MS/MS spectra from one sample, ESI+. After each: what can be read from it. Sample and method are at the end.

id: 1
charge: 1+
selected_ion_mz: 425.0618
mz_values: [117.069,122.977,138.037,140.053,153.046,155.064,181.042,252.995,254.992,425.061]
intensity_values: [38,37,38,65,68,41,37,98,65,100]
ion: ["C9H9+","C2H4ClN2S+","C7H8NS+","C7H10NS+",null,"C7H11N2S+",null,null,null,"C17H24Cl3N2O2S+ precursor"]
Likely formula C17H23Cl3N2O2S ([M+H]+, ion C17H24Cl3N2O2S+). Class: Fatty Acyls. (p = 0.95). Retention time: 4.4 min.

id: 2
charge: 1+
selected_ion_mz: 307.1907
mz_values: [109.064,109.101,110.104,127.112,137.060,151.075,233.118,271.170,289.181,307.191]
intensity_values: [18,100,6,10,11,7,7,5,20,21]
ion: ["C7H9O+ (C11H18O3 lost)","C8H13+ (C10H14O4 lost)",null,"C8H15O+ (C10H12O3 lost)","C8H9O2+ (C10H18O2 lost)","C9H11O2+ (C9H16O2 lost)","C14H17O3+ (C4H10O lost)","C18H23O2+ (2 H2O lost)","C18H25O3+ (H2O lost)","C18H27O4+ precursor"]
The ion is C18H27O4+. (p = 0.99). Retention time: 3.0 min.

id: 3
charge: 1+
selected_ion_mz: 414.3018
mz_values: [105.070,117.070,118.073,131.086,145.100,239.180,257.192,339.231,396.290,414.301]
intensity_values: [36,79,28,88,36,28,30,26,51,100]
ion: ["C8H9+","C9H9+",null,"C10H11+","C11H13+","C18H23+ (C8H17NO3 lost)",null,"C23H31O2+ (C3H9NO lost)","C26H38NO2+ (H2O lost)","C26H40NO3+ precursor"]
Ion formula probably C26H40NO3+. (p = 0.84). Retention time: 5.8 min.

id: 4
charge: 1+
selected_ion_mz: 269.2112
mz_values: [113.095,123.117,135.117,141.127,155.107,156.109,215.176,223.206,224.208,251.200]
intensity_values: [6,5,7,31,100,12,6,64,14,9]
ion: [null,"C9H15+ (C7H14O3 lost)","C10H15+ (C6H14O3 lost)","C9H17O+ (C7H12O2 lost)","C9H15O2+ (C7H14O lost)",null,null,"C15H27O+ (CH2O2 lost)",null,"C16H27O2+ (H2O lost)"]
The ion is C16H29O3+. (p = 0.95). Retention time: 4.9 min.

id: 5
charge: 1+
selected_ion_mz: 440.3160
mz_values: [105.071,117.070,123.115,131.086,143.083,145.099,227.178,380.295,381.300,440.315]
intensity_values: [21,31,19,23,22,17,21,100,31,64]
ion: ["C8H9+","C9H9+",null,"C10H11+",null,null,"C17H23+","C26H38NO+ (C2H4O2 lost)",null,"C28H42NO3+ precursor"]
The ion is C28H42NO3+. (p = 0.96). Retention time: 8.3 min.

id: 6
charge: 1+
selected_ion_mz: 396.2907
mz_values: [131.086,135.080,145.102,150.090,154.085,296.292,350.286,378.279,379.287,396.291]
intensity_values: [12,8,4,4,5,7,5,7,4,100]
ion: ["C10H11+","C9H11O+","C11H13+",null,"C8H12NO2+",null,"C25H36N+ (CH2O2 lost)","C26H36NO+ (H2O lost)","C26H37NO+•","C26H38NO2+ precursor"]
Precursor ion composition C26H38NO2+; no structure assigned. Retention time: 5.4 min.

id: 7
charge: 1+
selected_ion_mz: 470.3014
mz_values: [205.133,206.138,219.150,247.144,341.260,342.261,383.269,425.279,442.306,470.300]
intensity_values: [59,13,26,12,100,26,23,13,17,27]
ion: ["C12H17N2O+",null,"C13H19N2O+","C14H19N2O2+","C22H33N2O+ (C5H7NO3 lost)",null,"C24H35N2O2+ (C3H5NO2 lost)","C26H37N2O3+ (CH3NO lost)","C26H40N3O3+ (CO lost)","C27H40N3O4+ precursor"]
Likely formula C27H39N3O4 ([M+H]+, ion C27H40N3O4+). (p = 0.93). Retention time: 4.0 min.
Structure candidates for C27H39N3O4 [M+H]+, most likely first: 0.31 2,3-seco-2,3-dioxo-lyngbyatoxin A, C=CC(C)(CCC=C(C)C)c1ccc2c(c1NC=O)C(=O)CC(CO)NC(=O)C(C(C)C)N2C; 0.69 none of these

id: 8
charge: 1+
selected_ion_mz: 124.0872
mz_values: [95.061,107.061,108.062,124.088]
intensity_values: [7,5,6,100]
ion: ["C5H7N2+ (CH3N lost)","C6H7N2+ (NH3 lost)",null,"C6H10N3+ precursor"]
Likely formula C6H9N3 ([M+H]+, ion C6H10N3+). (p = 0.92). Retention time: 11.9 min.
Structure candidates for C6H9N3 [M+H]+, most likely first: 0.10 2-methyl-5H-1,4-diazepin-6-amine, CC1=NC=C(N)CN=C1; 0.03 5-(azetidin-2-yl)-1H-imidazole, c1ncc(C2CCN2)[nH]1; 0.03 c1nc2c([nH]1)CCNC2; 0.84 none of these

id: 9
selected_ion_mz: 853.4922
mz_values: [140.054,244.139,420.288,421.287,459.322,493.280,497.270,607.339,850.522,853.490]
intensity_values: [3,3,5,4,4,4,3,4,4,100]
No confident match or formula. Retention time: 7.5 min.

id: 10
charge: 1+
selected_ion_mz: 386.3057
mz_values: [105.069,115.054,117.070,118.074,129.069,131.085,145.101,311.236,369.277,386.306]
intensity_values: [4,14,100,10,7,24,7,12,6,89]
ion: ["C8H9+","C9H7+","C9H9+",null,"C10H9+","C10H11+","C11H13+","C22H31O+ (C3H9NO lost)","C25H37O2+ (NH3 lost)","C25H40NO2+ precursor"]
The ion is C25H40NO2+. (p = 0.98). Retention time: 7.4 min.

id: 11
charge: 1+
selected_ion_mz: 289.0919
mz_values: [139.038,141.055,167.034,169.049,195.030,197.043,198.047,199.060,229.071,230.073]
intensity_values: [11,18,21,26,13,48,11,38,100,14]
ion: ["C7H7O3+ (C5H10O5 lost)","C7H9O3+ (C5H8O5 lost)","C8H7O4+ (C4H10O4 lost)","C8H9O4+ (C4H8O4 lost)","C9H7O5+ (C3H10O3 lost)","C9H9O5+ (C3H8O3 lost)",null,"C9H11O5+ (C3H6O3 lost)","C10H13O6+ (C2H4O2 lost)",null]
Likely formula C12H16O8 ([M+H]+, ion C12H17O8+). (p = 0.93). Retention time: 2.6 min.

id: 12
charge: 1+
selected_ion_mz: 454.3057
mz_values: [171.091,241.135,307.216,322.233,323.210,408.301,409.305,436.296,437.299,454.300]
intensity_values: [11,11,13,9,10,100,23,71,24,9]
ion: ["C11H11N2+","C15H17N2O+","C21H27N2+ (C6H13NO3 lost)",null,"C21H27N2O+ (C6H13NO2 lost)","C26H38N3O+ (CH2O2 lost)",null,"C27H38N3O2+ (H2O lost)",null,null]
Likely formula C27H39N3O3 ([M+H]+, ion C27H40N3O3+). (p = 0.91). Retention time: 4.3 min.

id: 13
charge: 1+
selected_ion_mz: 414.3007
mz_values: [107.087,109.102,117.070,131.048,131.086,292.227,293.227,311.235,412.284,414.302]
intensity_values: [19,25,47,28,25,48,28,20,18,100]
ion: [null,"C8H13+","C9H9+","C9H7O+","C10H11+","C18H30NO2+ (C8H10O lost)","C22H29+ (C4H11NO3 lost)","C22H31O+ (C4H9NO2 lost)",null,"C26H40NO3+ precursor"]
The ion is C26H40NO3+. (p = 0.91). Retention time: 5.2 min.
Structure candidates for C26H39NO3 [M+H]+, most likely first: 0.10 CC12CCC(OCCCN)C=C1CCC1C2CCC2(C)C(c3ccoc3)CCC12O; 0.90 none of these

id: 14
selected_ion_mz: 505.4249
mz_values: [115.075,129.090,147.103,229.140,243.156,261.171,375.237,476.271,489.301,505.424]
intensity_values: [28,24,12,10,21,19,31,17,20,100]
No annotation. Retention time: 4.5 min.

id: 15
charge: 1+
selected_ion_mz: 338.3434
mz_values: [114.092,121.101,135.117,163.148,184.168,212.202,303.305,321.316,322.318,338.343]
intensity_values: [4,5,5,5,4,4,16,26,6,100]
ion: ["C6H12NO+","C9H13+","C10H15+","C12H19+ (C10H25NO lost)",null,"C13H26NO+ (C9H18 lost)","C22H39+ (H2O + NH3 lost)","C22H41O+ (NH3 lost)",null,"C22H44NO+ precursor"]
Lipid FA 22:1 amide (C22H43NO, [M+H]+); chains and positions are not fixed. (p = 0.92). Retention time: 10.1 min.

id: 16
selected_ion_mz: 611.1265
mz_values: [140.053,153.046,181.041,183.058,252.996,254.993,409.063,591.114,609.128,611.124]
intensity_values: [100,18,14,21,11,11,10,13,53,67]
Unknown. Retention time: 4.3 min.

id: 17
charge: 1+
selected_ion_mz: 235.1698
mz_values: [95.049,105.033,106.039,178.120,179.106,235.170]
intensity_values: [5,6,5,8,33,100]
ion: ["C6H7O+ (C9H16O lost)","C7H5O+ (C8H18O lost)",null,null,"C11H15O2+ (C4H8 lost)","C15H23O2+ precursor"]
Likely formula C15H22O2 ([M+H]+, ion C15H23O2+). (p = 0.91). Retention time: 5.3 min.

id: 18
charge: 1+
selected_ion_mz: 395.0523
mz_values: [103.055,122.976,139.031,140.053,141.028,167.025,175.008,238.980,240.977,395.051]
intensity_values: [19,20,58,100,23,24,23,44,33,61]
ion: ["C8H7+","C4H5Cl2+",null,"C7H10NS+",null,"C9H8ClO+",null,null,null,"C16H22Cl3N2OS+ precursor"]
Likely formula C16H21Cl3N2OS ([M+H]+, ion C16H22Cl3N2OS+). Class: Fatty Acyls. (p = 0.98). Retention time: 5.3 min.
Structure candidates for C16H21Cl3N2OS [M+H]+, most likely first: 0.49 CC(C)C(NC(=O)C=CC=CCC(C)C(Cl)(Cl)Cl)c1nccs1; 0.51 none of these

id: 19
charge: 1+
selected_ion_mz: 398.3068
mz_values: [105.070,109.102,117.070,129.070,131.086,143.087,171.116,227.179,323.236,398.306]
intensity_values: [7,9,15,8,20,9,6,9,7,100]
ion: ["C8H9+","C8H13+","C9H9+","C10H9+","C10H11+",null,"C13H15+","C17H23+ (C9H17NO2 lost)","C23H31O+ (C3H9NO lost)","C26H40NO2+ precursor"]
Ion formula probably C26H40NO2+. (p = 0.78). Retention time: 7.2 min.

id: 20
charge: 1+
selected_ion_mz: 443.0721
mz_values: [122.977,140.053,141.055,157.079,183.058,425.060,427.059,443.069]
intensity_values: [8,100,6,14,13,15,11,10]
ion: ["C4H5Cl2+","C7H10NS+",null,null,null,"C17H24Cl3N2O2S+ (H2O lost)",null,"C17H26Cl3N2O3S+ precursor"]
Likely formula C17H25Cl3N2O3S ([M+H]+, ion C17H26Cl3N2O3S+). (p = 0.97). Retention time: 3.4 min.

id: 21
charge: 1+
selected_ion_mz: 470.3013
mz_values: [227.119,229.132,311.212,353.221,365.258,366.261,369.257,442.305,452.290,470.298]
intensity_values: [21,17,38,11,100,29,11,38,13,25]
ion: ["C14H15N2O+","C14H17N2O+","C20H27N2O+ (C7H13NO3 lost)","C22H29N2O2+ (C5H11NO2 lost)","C24H33N2O+ (C3H7NO3 lost)",null,null,"C26H40N3O3+ (CO lost)","C27H38N3O3+ (H2O lost)","C27H40N3O4+ precursor"]
The ion is C27H40N3O4+. (p = 0.91). Retention time: 3.4 min.
Structure candidates for C27H39N3O4 [M+H]+, most likely first: 0.12 COc1ccc2[nH]c(CC3CC(C(C)C)C(CNC(=O)CC(C)(C)CC(=O)O)C=C3C)nc2c1; 0.12 2-oxo-3(R)-hydroxy-lyngbyatoxin A, C=CC(C)(CCC=C(C)C)c1ccc2c3c1NC(=O)C3(O)CC(CO)NC(=O)C(C(C)C)N2C; 0.76 none of these

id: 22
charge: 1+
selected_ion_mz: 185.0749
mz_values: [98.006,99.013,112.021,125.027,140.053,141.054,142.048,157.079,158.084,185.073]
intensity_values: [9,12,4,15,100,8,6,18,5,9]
ion: ["C4H4NS+ (C4H9NO lost)",null,"C5H6NS+ (C3H7NO lost)",null,"C7H10NS+ (CH3NO lost)",null,null,"C7H13N2S+ (CO lost)",null,"C8H13N2OS+ precursor"]
Likely formula C8H12N2OS ([M+H]+, ion C8H13N2OS+). Class: Azoles. (p = 0.99). Retention time: 2.7 min.

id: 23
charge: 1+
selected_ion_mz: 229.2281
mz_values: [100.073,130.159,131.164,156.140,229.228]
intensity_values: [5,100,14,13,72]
ion: [null,"C8H20N+ (C5H9NO lost)",null,null,"C13H29N2O+ precursor"]
Likely formula C13H28N2O ([M+H]+, ion C13H29N2O+). (p = 0.99). Retention time: 4.3 min.
Structure candidates for C13H28N2O [M+H]+, most likely first: 0.28 1,1,3-tributylurea, CCCCNC(=O)N(CCCC)CCCC; 0.72 none of these

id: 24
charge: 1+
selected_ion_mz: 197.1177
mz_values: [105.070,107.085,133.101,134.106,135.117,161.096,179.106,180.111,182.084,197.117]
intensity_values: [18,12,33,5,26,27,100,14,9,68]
ion: ["C8H9+ (C3H8O3 lost)","C8H11+ (C3H6O3 lost)","C10H13+ (CH2O2 + H2O lost)",null,"C10H15+ (CH2O3 lost)","C11H13O+ (2 H2O lost)","C11H15O2+ (H2O lost)",null,null,"C11H17O3+ precursor"]
The ion is C11H17O3+. Class: Benzofurans. (p = 1.00). Retention time: 2.7 min.

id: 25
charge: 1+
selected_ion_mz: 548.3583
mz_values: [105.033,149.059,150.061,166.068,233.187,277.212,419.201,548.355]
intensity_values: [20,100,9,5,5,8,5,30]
ion: ["C7H5O+","C9H9O2+",null,null,null,null,null,"C31H50NO7+ precursor"]
Likely formula C31H46O7 ([M+NH4]+, ion C31H50NO7+). Class: Benzene and substituted derivatives. (p = 0.99). Retention time: 8.2 min.
Structure candidates for C31H46O7 [M+NH4]+, most likely first: 0.16 CC(C)(C)CC(C)(C)c1ccc(OCCOCCOCCOCCOCCOC(=O)c2ccccc2)cc1 (in silico); 0.14 CCCCCCCCc1ccc(OCCOCCOCCOCCOCCOC(=O)c2ccccc2)cc1; 0.70 none of these

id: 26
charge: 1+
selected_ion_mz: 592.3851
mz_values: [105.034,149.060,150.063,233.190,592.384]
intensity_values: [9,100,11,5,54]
ion: ["C7H5O+","C9H9O2+",null,"C16H25O+","C33H54NO8+ precursor"]
Likely formula C33H50O8 ([M+NH4]+, ion C33H54NO8+). (p = 0.99). Retention time: 8.1 min.
Structure candidates for C33H50O8 [M+NH4]+, most likely first: 0.16 CCCCCCCCc1ccc(OCCOCCOCCOCCOCCOCCOC(=O)c2ccccc2)cc1; 0.15 CC(C)(C)CC(C)(C)c1ccc(OCCOCCOCCOCCOCCOCCOC(=O)c2ccccc2)cc1 (in silico); 0.69 none of these

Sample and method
Source: Cyanobacteria
Instrument: maXis
Study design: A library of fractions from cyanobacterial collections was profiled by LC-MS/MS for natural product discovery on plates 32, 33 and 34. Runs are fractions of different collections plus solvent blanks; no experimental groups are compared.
Data set: Cyanobacteria Plate 32 33 34
MassIVE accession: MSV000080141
